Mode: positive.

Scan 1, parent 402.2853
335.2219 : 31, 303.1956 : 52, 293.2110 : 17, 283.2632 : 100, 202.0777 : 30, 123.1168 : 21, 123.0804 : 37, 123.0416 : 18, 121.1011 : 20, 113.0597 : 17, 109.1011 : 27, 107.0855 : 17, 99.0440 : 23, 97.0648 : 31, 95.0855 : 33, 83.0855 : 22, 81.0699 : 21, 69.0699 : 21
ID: Likely formula C21H36O6 ([M+NH4]+, ion C21H40NO6+). It comes off at 10.1 min.
Peak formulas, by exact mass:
  69.0699 C5H9+
  81.0699 C6H9+
  83.0855 C6H11+
  95.0855 C7H11+
  97.0648 C6H9O+
  99.0440 C5H7O2+
  107.0855 C8H11+
  109.1011 C8H13+
  113.0597 C6H9O2+
  123.1168 C9H15+
  283.2632 C18H35O2+ loss of C3H5NO4
  293.2110 C18H29O3+ loss of C3H11NO3
  303.1956 C19H27O3+ loss of C2H13NO3
  335.2219 C20H31O4+ loss of CH9NO2

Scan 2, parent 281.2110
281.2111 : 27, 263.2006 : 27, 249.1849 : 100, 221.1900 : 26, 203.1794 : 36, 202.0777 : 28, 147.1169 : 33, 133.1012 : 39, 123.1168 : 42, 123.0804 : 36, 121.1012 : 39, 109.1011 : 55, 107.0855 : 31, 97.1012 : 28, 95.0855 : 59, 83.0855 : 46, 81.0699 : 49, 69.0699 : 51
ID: The ion is C17H29O3+. It comes off at 10.1 min.
Peak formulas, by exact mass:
  69.0699 C5H9+
  81.0699 C6H9+
  83.0855 C6H11+ loss of C11H18O3
  95.0855 C7H11+ loss of C10H18O3
  97.1012 C7H13+ loss of C10H16O3
  107.0855 C8H11+ loss of C9H18O3
  109.1011 C8H13+ loss of C9H16O3
  123.1168 C9H15+ loss of C8H14O3
  133.1012 C10H13+ loss of C7H16O3
  147.1169 C11H15+ loss of C6H14O3
  203.1794 C15H23+ loss of C2H6O3
  221.1900 C15H25O+ loss of C2H4O2
  249.1849 C16H25O2+ loss of CH4O
  263.2006 C17H27O2+ loss of H2O
  281.2111 C17H29O3+ (precursor)

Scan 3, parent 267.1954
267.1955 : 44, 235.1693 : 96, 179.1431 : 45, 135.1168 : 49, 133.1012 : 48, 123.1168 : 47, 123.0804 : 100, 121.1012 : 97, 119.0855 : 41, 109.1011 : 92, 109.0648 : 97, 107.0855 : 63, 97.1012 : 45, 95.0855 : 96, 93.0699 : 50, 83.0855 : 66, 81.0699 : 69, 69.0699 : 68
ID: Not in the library, but it fragments like b-Caryophyllene oxide (C=C1CCC2OC2(C)CCC2C1CC2(C)C) offset by +46.0055 = +CH2O2. Formula C16H26O3, [M+H]+. The formula is firmer than the structure. It comes off at 10.1 min.
Peak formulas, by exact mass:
  69.0699 C5H9+ loss of C11H18O3
  81.0699 C6H9+ loss of C10H18O3
  83.0855 C6H11+ loss of C10H16O3
  93.0699 C7H9+ loss of C9H18O3
  95.0855 C7H11+ loss of C9H16O3
  97.1012 C7H13+ loss of C9H14O3
  107.0855 C8H11+ loss of C8H16O3
  109.0648 C7H9O+ loss of C9H18O2
  109.1011 C8H13+ loss of C8H14O3
  119.0855 C9H11+ loss of C7H16O3
  123.1168 C9H15+ loss of C7H12O3
  133.1012 C10H13+ loss of C6H14O3
  135.1168 C10H15+ loss of C6H12O3
  267.1955 C16H27O3+ (precursor)

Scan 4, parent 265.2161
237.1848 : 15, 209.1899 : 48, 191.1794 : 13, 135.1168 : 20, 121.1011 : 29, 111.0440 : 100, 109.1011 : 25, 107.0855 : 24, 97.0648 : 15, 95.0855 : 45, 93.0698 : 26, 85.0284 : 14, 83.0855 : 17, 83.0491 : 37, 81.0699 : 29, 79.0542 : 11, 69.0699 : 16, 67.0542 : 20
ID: The ion is C17H29O2+. It comes off at 10.1 min.
Peak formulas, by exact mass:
  67.0542 C5H7+ loss of C12H22O2
  69.0699 C5H9+ loss of C12H20O2
  79.0542 C6H7+ loss of C11H22O2
  81.0699 C6H9+ loss of C11H20O2
  83.0491 C5H7O+ loss of C12H22O
  83.0855 C6H11+ loss of C11H18O2
  85.0284 C4H5O2+ loss of C13H24
  93.0698 C7H9+ loss of C10H20O2
  95.0855 C7H11+ loss of C10H18O2
  97.0648 C6H9O+ loss of C11H20O
  107.0855 C8H11+ loss of C9H18O2
  109.1011 C8H13+ loss of C9H16O2
  111.0440 C6H7O2+ loss of C11H22
  135.1168 C10H15+ loss of C7H14O2
  191.1794 C14H23+ loss of C3H6O2
  209.1899 C14H25O+ loss of C3H4O
  237.1848 C15H25O2+ loss of C2H4

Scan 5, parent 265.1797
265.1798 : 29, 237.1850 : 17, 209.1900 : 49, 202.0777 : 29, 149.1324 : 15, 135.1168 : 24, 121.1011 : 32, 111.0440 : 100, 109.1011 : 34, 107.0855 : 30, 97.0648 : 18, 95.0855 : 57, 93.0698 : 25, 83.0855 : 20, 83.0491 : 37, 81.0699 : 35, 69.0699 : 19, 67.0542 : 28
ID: The ion is C16H25O3+. It comes off at 10.1 min.
Peak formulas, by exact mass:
  67.0542 C5H7+ loss of C11H18O3
  69.0699 C5H9+ loss of C11H16O3
  81.0699 C6H9+ loss of C10H16O3
  83.0491 C5H7O+ loss of C11H18O2
  83.0855 C6H11+ loss of C10H14O3
  93.0698 C7H9+ loss of C9H16O3
  95.0855 C7H11+ loss of C9H14O3
  97.0648 C6H9O+ loss of C10H16O2
  107.0855 C8H11+ loss of C8H14O3
  109.1011 C8H13+ loss of C8H12O3
  111.0440 C6H7O2+ loss of C10H18O
  135.1168 C10H15+ loss of C6H10O3
  149.1324 C11H17+ loss of C5H8O3
  209.1900 C14H25O+ loss of C2O2
  237.1850 C15H25O2+ loss of CO
  265.1798 C16H25O3+ (precursor)

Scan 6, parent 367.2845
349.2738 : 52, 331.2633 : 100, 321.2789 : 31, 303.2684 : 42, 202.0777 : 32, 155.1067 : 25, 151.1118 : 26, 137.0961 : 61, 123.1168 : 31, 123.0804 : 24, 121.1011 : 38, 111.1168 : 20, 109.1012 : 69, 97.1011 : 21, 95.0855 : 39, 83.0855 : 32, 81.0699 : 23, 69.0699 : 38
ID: The ion is C22H39O4+. It comes off at 10.2 min.
Peak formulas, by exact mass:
  69.0699 C5H9+
  81.0699 C6H9+
  83.0855 C6H11+
  95.0855 C7H11+
  97.1011 C7H13+
  109.1012 C8H13+
  111.1168 C8H15+
  123.1168 C9H15+
  137.0961 C9H13O+
  151.1118 C10H15O+
  155.1067 C9H15O2+
  303.2684 C21H35O+ loss of CH2O2 + H2O
  321.2789 C21H37O2+ loss of CH2O2
  331.2633 C22H35O2+ loss of 2 H2O
  349.2738 C22H37O3+ loss of H2O

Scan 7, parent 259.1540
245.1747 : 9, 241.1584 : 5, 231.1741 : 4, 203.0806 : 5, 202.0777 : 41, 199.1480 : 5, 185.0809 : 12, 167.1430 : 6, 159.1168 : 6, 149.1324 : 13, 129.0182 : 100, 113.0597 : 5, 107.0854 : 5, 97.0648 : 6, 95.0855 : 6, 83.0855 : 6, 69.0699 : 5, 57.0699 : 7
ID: Likely formula C13H22O5 ([M+H]+, ion C13H23O5+). It comes off at 10.2 min.
Peak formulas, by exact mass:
  57.0699 C4H9+
  69.0699 C5H9+ loss of C8H14O5
  83.0855 C6H11+ loss of C7H12O5
  95.0855 C7H11+ loss of C6H12O5
  97.0648 C6H9O+ loss of C7H14O4
  107.0854 C8H11+ loss of C5H12O5
  113.0597 C6H9O2+ loss of C7H14O3
  129.0182 C5H5O4+ loss of C8H18O
  149.1324 C11H17+ loss of C2H6O5
  159.1168 C12H15+ loss of CH8O5
  167.1430 C11H19O+ loss of C2H4O4
  185.0809 C9H13O4+ loss of C4H10O

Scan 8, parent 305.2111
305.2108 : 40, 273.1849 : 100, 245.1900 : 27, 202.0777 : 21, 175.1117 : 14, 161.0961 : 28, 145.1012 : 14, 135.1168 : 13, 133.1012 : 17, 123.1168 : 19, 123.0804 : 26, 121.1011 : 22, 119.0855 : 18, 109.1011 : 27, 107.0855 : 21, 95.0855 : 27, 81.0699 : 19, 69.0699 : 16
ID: The ion is C19H29O3+. It comes off at 10.2 min.
Ranked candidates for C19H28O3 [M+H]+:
  CCC=CC=C1C(=O)C=CC1CCCCCCCC(=O)OC 0.24
  not listed 0.76
Peak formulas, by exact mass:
  69.0699 C5H9+
  81.0699 C6H9+
  95.0855 C7H11+
  107.0855 C8H11+ loss of C11H18O3
  109.1011 C8H13+ loss of C11H16O3
  119.0855 C9H11+ loss of C10H18O3
  123.1168 C9H15+ loss of C10H14O3
  133.1012 C10H13+ loss of C9H16O3
  135.1168 C10H15+ loss of C9H14O3
  145.1012 C11H13+ loss of C8H16O3
  161.0961 C11H13O+ loss of C8H16O2
  175.1117 C12H15O+ loss of C7H14O2
  245.1900 C17H25O+ loss of C2H4O2
  273.1849 C18H25O2+ loss of CH4O
  305.2108 C19H29O3+ (precursor)

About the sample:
MS platform: Orbitrap Exploris 120
Study design: Interlaboratory LC-MS comparison of marine dissolved organic matter and algal extracts. Samples include an algal extract, a marine DOM sample, and mixtures of the two at different ratios, measured in triplicate with blanks and QC.
Preparation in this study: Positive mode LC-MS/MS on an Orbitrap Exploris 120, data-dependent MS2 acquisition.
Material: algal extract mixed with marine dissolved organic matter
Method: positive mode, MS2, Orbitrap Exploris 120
Data set: DOM Interlab LCMS Study - Lab 19
